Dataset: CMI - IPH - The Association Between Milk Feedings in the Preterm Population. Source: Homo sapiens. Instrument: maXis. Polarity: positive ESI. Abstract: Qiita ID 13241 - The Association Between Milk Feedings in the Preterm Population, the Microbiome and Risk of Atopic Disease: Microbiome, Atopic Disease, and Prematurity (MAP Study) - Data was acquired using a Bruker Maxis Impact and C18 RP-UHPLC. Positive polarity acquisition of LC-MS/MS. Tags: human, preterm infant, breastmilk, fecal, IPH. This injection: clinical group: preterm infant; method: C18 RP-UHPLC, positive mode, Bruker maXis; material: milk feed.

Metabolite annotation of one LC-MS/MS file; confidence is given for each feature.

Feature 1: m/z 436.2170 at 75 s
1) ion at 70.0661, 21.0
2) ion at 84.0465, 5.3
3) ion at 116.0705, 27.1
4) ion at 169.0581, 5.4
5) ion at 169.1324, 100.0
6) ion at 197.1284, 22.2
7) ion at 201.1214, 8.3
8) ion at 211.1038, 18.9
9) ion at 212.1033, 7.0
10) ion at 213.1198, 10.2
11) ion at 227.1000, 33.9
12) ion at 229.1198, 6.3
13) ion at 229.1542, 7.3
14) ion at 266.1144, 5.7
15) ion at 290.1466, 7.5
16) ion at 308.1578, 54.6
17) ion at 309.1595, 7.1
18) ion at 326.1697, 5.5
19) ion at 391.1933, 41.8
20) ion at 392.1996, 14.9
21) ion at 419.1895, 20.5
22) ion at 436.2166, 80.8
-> Ion C18H31N5NaO6+, likely [M+Na]+ of C18H31N5O6; structure open. Class: Polypeptides. Confidence 0.98.
Annotated peaks: 436.2166: C18H31N5NaO6+ (precursor); 419.1895: C18H28N4NaO6+ (loss of NH3); 391.1933: C17H28N4NaO5+ (loss of CH3NO); 326.1697: C15H24N3O5+; 229.1198: C13H18NaO2+; 227.1000: C8H16N2NaO4+; 169.1324: C9H17N2O+; 169.0581: C5H10N2NaO3+; 116.0705: C5H10NO2+

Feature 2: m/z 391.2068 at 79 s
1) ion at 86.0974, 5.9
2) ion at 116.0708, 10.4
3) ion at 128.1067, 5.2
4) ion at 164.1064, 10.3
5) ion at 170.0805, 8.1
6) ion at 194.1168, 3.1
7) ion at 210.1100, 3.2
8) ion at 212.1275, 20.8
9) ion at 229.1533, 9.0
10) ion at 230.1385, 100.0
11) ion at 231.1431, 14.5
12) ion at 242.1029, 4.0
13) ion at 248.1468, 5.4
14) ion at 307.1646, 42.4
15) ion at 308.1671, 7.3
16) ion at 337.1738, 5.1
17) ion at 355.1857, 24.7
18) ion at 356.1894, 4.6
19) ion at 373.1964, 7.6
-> Ion C17H31N2O8+, likely [M+H]+ of C17H30N2O8; structure open. Class: Carboxylic acids and derivatives. Confidence 0.93.
Annotated peaks: 373.1964: C17H29N2O7+ (loss of H2O); 355.1857: C17H27N2O6+ (loss of 2 H2O); 337.1738: C17H25N2O5+ (loss of 3 H2O); 307.1646: C16H23N2O4+ (loss of CH8O4); 230.1385: C11H20NO4+; 229.1533: C11H21N2O3+; 212.1275: C11H18NO3+; 170.0805: C8H12NO3+; 164.1064: C10H14NO+; 128.1067: C7H14NO+; 116.0708: C5H10NO2+
Structure candidates for C17H30N2O8 [M+H]+, most likely first: 0.17 CC(C)CC(NCC(=O)C(O)C(O)C(O)CO)C(=O)N1CCCC1C(=O)O (in silico); 0.03 CCC(C)C(NCC(=O)C(O)C(O)C(O)CO)C(=O)N1CCCC1C(=O)O (in silico); 0.80 other

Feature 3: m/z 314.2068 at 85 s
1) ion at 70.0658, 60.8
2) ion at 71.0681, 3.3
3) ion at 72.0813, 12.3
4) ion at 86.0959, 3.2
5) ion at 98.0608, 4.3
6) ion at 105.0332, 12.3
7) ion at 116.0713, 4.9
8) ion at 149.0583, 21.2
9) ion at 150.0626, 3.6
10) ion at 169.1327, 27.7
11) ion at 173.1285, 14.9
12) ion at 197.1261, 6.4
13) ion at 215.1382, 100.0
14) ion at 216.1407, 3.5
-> Ion C15H28N3O4+, likely [M+H]+ of C15H27N3O4; structure open. Confidence 0.98.
Annotated peaks: 215.1382: C10H19N2O3+ (loss of C5H9NO); 173.1285: C8H17N2O2+; 169.1327: C9H17N2O+; 116.0713: C5H10NO2+; 105.0332: C7H5O+; 72.0813: C4H10N+; 70.0658: C4H8N+
Structure candidates for C15H27N3O4 [M+H]+, most likely first: 0.19 Val-Val-Pro, CC(C)C(N)C(=O)NC(C(=O)N1CCCC1C(=O)O)C(C)C; 0.14 Val-Pro-Val, CC(C)C(N)C(=O)N1CCCC1C(=O)NC(C(=O)O)C(C)C; 0.05 Pro-Val-Val, CC(C)C(NC(=O)C(NC(=O)C1CCCN1)C(C)C)C(=O)O; 0.62 other

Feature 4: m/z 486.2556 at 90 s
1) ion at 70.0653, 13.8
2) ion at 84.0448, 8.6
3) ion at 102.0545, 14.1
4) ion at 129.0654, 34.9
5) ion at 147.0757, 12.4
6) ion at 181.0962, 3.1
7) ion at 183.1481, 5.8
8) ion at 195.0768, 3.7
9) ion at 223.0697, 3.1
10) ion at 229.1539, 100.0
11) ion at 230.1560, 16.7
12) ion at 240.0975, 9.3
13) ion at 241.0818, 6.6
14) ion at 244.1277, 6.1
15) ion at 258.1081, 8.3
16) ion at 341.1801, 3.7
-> Ion C21H36N5O8+, likely [M+H]+ of C21H35N5O8; structure open. Confidence 0.99.
Annotated peaks: 258.1081: C10H16N3O5+; 244.1277: C10H18N3O4+; 241.0818: C10H13N2O5+; 240.0975: C10H14N3O4+; 229.1539: C11H21N2O3+; 183.1481: C10H19N2O+; 147.0757: C5H11N2O3+; 129.0654: C5H9N2O2+; 102.0545: C4H8NO2+; 84.0448: C4H6NO+; 70.0653: C4H8N+

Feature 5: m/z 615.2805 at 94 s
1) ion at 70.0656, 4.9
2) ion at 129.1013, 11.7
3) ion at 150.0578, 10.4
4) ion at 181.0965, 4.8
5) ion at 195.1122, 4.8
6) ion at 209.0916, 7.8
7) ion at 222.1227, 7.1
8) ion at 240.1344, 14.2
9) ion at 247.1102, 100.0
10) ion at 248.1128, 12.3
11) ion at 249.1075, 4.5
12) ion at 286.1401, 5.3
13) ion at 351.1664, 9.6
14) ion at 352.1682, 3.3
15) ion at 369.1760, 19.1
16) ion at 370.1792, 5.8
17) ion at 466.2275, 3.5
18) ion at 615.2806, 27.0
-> Ion C26H43N6O9S+, likely [M+H]+ of C26H42N6O9S; structure open. Class: Polypeptides. Confidence 0.93.
Annotated peaks: 615.2806: C26H43N6O9S+ (precursor); 369.1760: C16H25N4O6+; 351.1664: C16H23N4O5+; 240.1344: C11H18N3O3+; 222.1227: C11H16N3O2+; 209.0916: C10H13N2O3+; 195.1122: C10H15N2O2+; 181.0965: C9H13N2O2+; 150.0578: C5H12NO2S+; 129.1013: C6H13N2O+; 70.0656: C4H8N+
Structure candidates for C26H42N6O9S [M+H]+, most likely first: 0.23 CSCCC(NC(=O)C1CCCN1C(=O)C(CCC(=O)O)NC(=O)C(CCCCN)NC(=O)C1CCC(=O)N1)C(=O)O (in silico); 0.77 other

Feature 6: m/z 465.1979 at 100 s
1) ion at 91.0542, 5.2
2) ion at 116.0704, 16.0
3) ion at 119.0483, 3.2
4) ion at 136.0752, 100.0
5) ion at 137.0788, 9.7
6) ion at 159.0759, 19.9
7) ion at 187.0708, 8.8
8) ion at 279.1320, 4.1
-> Ion C21H29N4O8+, likely [M+H]+ of C21H28N4O8; structure open. Confidence 0.96.
Annotated peaks: 279.1320: C14H19N2O4+; 187.0708: C7H11N2O4+; 159.0759: C6H11N2O3+; 136.0752: C8H10NO+; 116.0704: C5H10NO2+; 91.0542: C7H7+

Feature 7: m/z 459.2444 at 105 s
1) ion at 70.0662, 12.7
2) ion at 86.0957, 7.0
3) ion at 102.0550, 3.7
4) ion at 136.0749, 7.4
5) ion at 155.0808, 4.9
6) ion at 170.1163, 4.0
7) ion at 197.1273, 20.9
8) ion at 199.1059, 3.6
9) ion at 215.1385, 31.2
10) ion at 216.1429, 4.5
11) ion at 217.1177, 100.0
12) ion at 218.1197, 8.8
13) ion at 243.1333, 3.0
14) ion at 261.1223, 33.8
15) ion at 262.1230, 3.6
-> Ion C20H35N4O8+, likely [M+H]+ of C20H34N4O8; structure open. Class: Polypeptides. Confidence 0.99.
Annotated peaks: 217.1177: C9H17N2O4+; 215.1385: C10H19N2O3+; 197.1273: C10H17N2O2+; 170.1163: C9H16NO2+; 155.0808: C7H11N2O2+; 136.0749: C8H10NO+; 86.0957: C5H12N+
Structure candidates for C20H34N4O8 [M+H]+, most likely first: 0.09 CCC(C)C(NC(=O)C(N)CCC(=O)O)C(=O)N1CCCC1C(=O)NC(C(=O)O)C(C)O (in silico); 0.06 CC(C)CC(NC(=O)C(N)CCC(=O)O)C(=O)N1CCCC1C(=O)NC(C(=O)O)C(C)O (in silico); 0.85 other

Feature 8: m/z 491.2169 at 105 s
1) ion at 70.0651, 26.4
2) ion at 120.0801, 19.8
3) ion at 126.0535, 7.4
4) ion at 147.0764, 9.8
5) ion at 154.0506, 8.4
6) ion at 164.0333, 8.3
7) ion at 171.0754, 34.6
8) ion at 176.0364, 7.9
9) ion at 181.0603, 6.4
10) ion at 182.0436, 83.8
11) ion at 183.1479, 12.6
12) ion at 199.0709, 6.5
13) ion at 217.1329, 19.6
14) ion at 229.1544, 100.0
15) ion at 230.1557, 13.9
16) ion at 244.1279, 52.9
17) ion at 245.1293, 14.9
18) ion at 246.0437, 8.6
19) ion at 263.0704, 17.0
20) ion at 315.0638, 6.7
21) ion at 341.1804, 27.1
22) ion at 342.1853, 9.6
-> Ion C20H35N4O8S+, likely [M+H]+ of C20H34N4O8S; structure open. Class: Polypeptides. Confidence 0.97.
Annotated peaks: 315.0638: C12H15N2O6S+; 246.0437: C9H12NO5S+; 244.1279: C10H18N3O4+; 229.1544: C11H21N2O3+; 217.1329: C13H17N2O+; 199.0709: C8H11N2O4+; 183.1479: C10H19N2O+; 182.0436: C8H8NO4+; 181.0603: C8H9N2O3+; 171.0754: C7H11N2O3+; 164.0333: C8H6NO3+; 147.0764: C5H11N2O3+; 120.0801: C8H10N+; 70.0651: C4H8N+

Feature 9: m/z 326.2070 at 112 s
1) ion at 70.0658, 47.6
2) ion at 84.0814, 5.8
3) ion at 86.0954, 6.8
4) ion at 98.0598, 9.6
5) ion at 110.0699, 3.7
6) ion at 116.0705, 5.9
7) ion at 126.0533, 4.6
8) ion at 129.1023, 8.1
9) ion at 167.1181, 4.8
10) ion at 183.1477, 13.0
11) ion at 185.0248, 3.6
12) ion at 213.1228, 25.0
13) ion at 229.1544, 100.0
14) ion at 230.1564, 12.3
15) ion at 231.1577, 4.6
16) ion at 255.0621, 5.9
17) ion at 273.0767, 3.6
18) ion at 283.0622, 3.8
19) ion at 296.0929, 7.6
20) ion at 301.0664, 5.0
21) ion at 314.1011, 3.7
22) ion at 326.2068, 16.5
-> Ion C16H28N3O4+, likely [M+H]+ of C16H27N3O4; structure open. Class: Polypeptides. Confidence 0.98.
Annotated peaks: 326.2068: C16H28N3O4+ (precursor); 229.1544: C11H21N2O3+ (loss of C5H7NO); 213.1228: C10H17N2O3+; 183.1477: C10H19N2O+; 167.1181: C9H15N2O+; 129.1023: C6H13N2O+; 116.0705: C5H10NO2+; 98.0598: C5H8NO+; 86.0954: C5H12N+; 84.0814: C5H10N+; 70.0658: C4H8N+
Structure candidates for C16H27N3O4 [M+H]+, most likely first: 0.25 Pro-Pro-Ile, CCC(C)C(NC(=O)C1CCCN1C(=O)C1CCCN1)C(=O)O; 0.03 Pro-Pro-Leu, CC(C)CC(NC(=O)C1CCCN1C(=O)C1CCCN1)C(=O)O; 0.72 other

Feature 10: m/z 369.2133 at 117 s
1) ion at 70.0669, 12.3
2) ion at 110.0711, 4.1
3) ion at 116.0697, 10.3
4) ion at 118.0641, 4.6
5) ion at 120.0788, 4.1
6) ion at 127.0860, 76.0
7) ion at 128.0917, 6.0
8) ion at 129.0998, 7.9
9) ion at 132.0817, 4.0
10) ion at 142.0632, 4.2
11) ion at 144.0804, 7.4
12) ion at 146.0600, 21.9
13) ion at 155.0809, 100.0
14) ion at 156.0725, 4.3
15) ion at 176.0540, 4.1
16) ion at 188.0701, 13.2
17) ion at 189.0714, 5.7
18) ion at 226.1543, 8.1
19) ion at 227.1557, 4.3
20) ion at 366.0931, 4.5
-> Ion C17H29N4O5+, likely [M+H]+ of C17H28N4O5; structure open. Class: Polypeptides. Confidence 0.98.
Annotated peaks: 226.1543: C11H20N3O2+; 188.0701: C11H10NO2+; 176.0540: C6H10NO5+; 155.0809: C7H11N2O2+; 146.0600: C9H8NO+; 144.0804: C10H10N+; 127.0860: C6H11N2O+; 118.0641: C8H8N+; 116.0697: C5H10NO2+; 110.0711: C5H8N3+
Structure candidates for C17H28N4O5 [M+H]+, most likely first: 0.18 CC(C)C(NC(=O)C1CCCN1C(=O)CN)C(=O)N1CCCC1C(=O)O (in silico); 0.82 other

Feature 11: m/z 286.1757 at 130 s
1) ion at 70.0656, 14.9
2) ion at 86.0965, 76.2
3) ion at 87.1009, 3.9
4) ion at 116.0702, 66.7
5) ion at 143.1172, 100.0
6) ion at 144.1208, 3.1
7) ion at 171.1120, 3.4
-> Ion C13H24N3O4+, likely [M+H]+ of C13H23N3O4; structure open. Class: Carboxylic acids and derivatives. Confidence 1.00.
Annotated peaks: 143.1172: C7H15N2O+; 116.0702: C5H10NO2+; 86.0965: C5H12N+; 70.0656: C4H8N+
Structure candidates for C13H23N3O4 [M+H]+, most likely first: 0.26 Gly-Leu-Pro, CC(C)CC(NC(=O)CN)C(=O)N1CCCC1C(=O)O; 0.11 Gly-Ile-Pro, CCC(C)C(NC(=O)CN)C(=O)N1CCCC1C(=O)O; 0.05 CC(C)CC(N)C(=O)NCC(=O)N1CCCC1C(=O)O; 0.58 other

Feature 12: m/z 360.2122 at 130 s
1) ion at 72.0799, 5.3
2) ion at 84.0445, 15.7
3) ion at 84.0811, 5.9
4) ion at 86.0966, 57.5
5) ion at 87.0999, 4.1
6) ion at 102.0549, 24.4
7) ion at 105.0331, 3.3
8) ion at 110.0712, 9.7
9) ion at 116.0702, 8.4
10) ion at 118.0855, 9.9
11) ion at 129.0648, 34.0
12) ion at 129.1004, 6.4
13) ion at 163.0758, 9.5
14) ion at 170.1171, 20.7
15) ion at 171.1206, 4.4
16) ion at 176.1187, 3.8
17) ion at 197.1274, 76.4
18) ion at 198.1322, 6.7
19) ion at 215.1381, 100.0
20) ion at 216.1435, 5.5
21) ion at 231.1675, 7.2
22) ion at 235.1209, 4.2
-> Ion C16H30N3O6+, likely [M+H]+ of C16H29N3O6; structure open. Confidence 0.99.
Annotated peaks: 215.1381: C10H19N2O3+; 197.1274: C10H17N2O2+; 170.1171: C9H16NO2+; 163.0758: C10H11O2+; 129.0648: C5H9N2O2+; 118.0855: C5H12NO2+; 116.0702: C5H10NO2+; 110.0712: C5H8N3+; 102.0549: C4H8NO2+; 86.0966: C5H12N+; 84.0811: C5H10N+; 84.0445: C4H6NO+; 72.0799: C4H10N+
Structure candidates for C16H29N3O6 [M+H]+, most likely first: 0.12 Glu-Ile-Val, CCC(C)C(NC(=O)C(N)CCC(=O)O)C(=O)NC(C(=O)O)C(C)C; 0.08 Glu-Leu-Val, CC(C)CC(NC(=O)C(N)CCC(=O)O)C(=O)NC(C(=O)O)C(C)C; 0.80 other

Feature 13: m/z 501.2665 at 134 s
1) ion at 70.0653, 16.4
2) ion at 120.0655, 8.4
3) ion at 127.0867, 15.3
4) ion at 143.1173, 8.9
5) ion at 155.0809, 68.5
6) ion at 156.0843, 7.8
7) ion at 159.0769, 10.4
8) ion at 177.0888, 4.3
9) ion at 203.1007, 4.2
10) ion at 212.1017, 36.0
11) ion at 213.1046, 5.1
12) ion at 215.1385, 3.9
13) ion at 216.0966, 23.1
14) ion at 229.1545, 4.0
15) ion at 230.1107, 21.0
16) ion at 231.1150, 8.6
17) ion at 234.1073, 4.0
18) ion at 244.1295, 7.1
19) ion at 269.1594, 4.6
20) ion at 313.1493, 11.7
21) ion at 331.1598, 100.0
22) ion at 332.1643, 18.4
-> Ion C21H37N6O8+, likely [M+H]+ of C21H36N6O8; structure open. Class: Polypeptides. Confidence 0.92.
Annotated peaks: 331.1598: C13H23N4O6+; 313.1493: C13H21N4O5+; 244.1295: C10H18N3O4+; 230.1107: C7H14N6O3+•; 229.1545: C11H21N2O3+; 216.0966: C8H14N3O4+; 212.1017: C9H14N3O3+; 159.0769: C6H11N2O3+; 155.0809: C7H11N2O2+; 143.1173: C7H15N2O+; 127.0867: C6H11N2O+; 120.0655: C4H10NO3+; 70.0653: C4H8N+

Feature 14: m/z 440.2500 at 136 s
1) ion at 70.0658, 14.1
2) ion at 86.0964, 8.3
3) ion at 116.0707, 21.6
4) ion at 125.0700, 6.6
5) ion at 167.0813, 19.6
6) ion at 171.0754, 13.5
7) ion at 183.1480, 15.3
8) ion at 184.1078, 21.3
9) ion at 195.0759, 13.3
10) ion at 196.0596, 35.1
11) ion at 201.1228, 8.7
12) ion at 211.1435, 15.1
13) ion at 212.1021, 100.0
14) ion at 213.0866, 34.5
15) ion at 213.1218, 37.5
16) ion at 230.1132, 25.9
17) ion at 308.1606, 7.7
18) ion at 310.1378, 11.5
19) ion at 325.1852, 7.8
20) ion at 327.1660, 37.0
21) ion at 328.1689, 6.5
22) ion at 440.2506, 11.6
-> Ion C20H34N5O6+, likely [M+H]+ of C20H33N5O6; structure open. Confidence 0.99.
Annotated peaks: 440.2506: C20H34N5O6+ (precursor); 327.1660: C14H23N4O5+; 325.1852: C15H25N4O4+; 310.1378: C14H20N3O5+; 308.1606: C15H22N3O4+; 230.1132: C9H16N3O4+; 213.1218: C10H17N2O3+; 213.0866: C9H13N2O4+; 212.1021: C9H14N3O3+; 211.1435: C11H19N2O2+; 201.1228: C9H17N2O3+; 196.0596: C9H10NO4+; 195.0759: C9H11N2O3+; 184.1078: C8H14N3O2+; 183.1480: C10H19N2O+; 171.0754: C7H11N2O3+; 167.0813: C8H11N2O2+; 125.0700: C6H9N2O+; 116.0707: C5H10NO2+; 86.0964: C5H12N+; 70.0658: C4H8N+
Structure candidates for C20H33N5O6 [M+H]+, most likely first: 0.07 CCC(C)C(N)C(=O)N1CCCC1C(=O)NC(CC(N)=O)C(=O)N1CCCC1C(=O)O (in silico); 0.05 CC(C)CC(N)C(=O)N1CCCC1C(=O)NC(CC(N)=O)C(=O)N1CCCC1C(=O)O (in silico); 0.88 other

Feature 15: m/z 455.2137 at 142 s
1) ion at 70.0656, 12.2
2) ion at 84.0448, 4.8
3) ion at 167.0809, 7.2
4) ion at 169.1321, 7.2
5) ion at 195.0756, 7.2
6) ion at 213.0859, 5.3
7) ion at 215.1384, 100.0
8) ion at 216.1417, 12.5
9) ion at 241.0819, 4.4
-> Ion formula C20H31N4O8+; adduct and structure open. Class: Polypeptides. Confidence 0.99.
Annotated peaks: 241.0819: C10H13N2O5+; 215.1384: C10H19N2O3+; 213.0859: C9H13N2O4+; 195.0756: C9H11N2O3+; 169.1321: C9H17N2O+; 167.0809: C8H11N2O2+; 84.0448: C4H6NO+; 70.0656: C4H8N+

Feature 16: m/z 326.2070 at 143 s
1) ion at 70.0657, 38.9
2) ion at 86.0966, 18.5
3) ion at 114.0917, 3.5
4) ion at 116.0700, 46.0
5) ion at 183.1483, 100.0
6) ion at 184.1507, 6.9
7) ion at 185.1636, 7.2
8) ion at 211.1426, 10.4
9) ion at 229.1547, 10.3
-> Ion C16H28N3O4+, likely [M+H]+ of C16H27N3O4; structure open. Class: Carboxylic acids and derivatives. Confidence 0.97.
Annotated peaks: 229.1547: C11H21N2O3+ (loss of C5H7NO); 211.1426: C11H19N2O2+; 185.1636: C10H21N2O+; 183.1483: C10H19N2O+; 116.0700: C5H10NO2+; 86.0966: C5H12N+; 70.0657: C4H8N+
Structure candidates for C16H27N3O4 [M+H]+, most likely first: 0.21 Pro-Leu-Pro, CC(C)CC(NC(=O)C1CCCN1)C(=O)N1CCCC1C(=O)O; 0.18 Pro-Ile-Pro, CCC(C)C(NC(=O)C1CCCN1)C(=O)N1CCCC1C(=O)O; 0.61 other

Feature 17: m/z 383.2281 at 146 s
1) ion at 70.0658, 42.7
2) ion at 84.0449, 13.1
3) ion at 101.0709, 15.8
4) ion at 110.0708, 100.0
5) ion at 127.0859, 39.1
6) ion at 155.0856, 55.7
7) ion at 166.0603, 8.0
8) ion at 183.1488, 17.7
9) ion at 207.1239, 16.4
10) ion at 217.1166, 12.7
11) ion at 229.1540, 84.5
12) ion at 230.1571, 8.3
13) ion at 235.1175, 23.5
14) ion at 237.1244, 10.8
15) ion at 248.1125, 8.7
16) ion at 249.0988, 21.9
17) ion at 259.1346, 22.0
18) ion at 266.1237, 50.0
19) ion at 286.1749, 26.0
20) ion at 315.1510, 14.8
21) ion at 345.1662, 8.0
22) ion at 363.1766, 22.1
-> Ion C18H31N4O5+, likely [M+H]+ of C18H30N4O5; structure open. Class: Polypeptides. Confidence 0.99.
Annotated peaks: 286.1749: C13H24N3O4+ (loss of C5H7NO); 266.1237: C13H18N2O4+•; 249.0988: C13H15NO4+•; 237.1244: C15H15N3+•; 235.1175: C11H15N4O2+; 229.1540: C11H21N2O3+; 217.1166: C9H17N2O4+; 207.1239: C10H15N4O+; 183.1488: C10H19N2O+; 166.0603: C7H8N3O2+; 155.0856: C12H11+; 127.0859: C6H11N2O+; 110.0708: C5H8N3+; 101.0709: C4H9N2O+; 84.0449: C4H6NO+; 70.0658: C4H8N+
Structure candidates for C18H30N4O5 [M+H]+, most likely first: 0.07 CCC(C)C(NC(=O)C1CCCN1C(=O)CNC(=O)C1CCCN1)C(=O)O (in silico); 0.04 CC(C)CC(NC(=O)C1CCCN1C(=O)CNC(=O)C1CCCN1)C(=O)O (in silico); 0.89 other

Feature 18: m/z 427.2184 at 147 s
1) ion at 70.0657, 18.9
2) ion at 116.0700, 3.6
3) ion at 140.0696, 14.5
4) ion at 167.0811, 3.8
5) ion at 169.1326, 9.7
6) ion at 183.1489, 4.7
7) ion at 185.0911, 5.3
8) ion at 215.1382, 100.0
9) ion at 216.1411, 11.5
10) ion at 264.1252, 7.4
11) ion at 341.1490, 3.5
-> Ion C19H31N4O7+, likely [M+H]+ of C19H30N4O7; structure open. Class: Polypeptides. Confidence 0.98.
Annotated peaks: 215.1382: C10H19N2O3+; 185.0911: C8H13N2O3+; 183.1489: C10H19N2O+; 169.1326: C9H17N2O+; 140.0696: C7H10NO2+; 70.0657: C4H8N+

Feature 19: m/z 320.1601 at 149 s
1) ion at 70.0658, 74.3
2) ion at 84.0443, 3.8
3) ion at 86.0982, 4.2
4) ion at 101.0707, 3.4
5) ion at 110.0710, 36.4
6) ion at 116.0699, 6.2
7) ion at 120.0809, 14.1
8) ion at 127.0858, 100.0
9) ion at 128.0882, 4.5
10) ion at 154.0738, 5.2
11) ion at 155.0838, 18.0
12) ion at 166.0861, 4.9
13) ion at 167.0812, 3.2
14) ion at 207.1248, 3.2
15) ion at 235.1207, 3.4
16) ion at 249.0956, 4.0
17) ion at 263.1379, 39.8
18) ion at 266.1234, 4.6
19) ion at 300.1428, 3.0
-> Ion formula C16H22N3O4+; adduct and structure open. Class: Polypeptides. Confidence 1.00.
Annotated peaks: 263.1379: C14H19N2O3+ (loss of C2H3NO); 166.0861: C9H12NO2+; 127.0858: C6H11N2O+; 120.0809: C8H10N+; 116.0699: C5H10NO2+; 110.0710: C5H8N3+; 70.0658: C4H8N+

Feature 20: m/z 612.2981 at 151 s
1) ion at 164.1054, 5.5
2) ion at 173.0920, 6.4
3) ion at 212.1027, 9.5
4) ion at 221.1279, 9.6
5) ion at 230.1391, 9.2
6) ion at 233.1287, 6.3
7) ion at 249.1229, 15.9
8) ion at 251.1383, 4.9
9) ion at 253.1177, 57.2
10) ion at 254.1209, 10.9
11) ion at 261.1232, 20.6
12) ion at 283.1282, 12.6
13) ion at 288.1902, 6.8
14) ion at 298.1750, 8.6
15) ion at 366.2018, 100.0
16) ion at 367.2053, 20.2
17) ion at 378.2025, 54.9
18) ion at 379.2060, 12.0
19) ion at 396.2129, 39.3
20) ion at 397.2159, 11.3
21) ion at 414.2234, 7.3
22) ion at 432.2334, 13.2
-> Unknown.
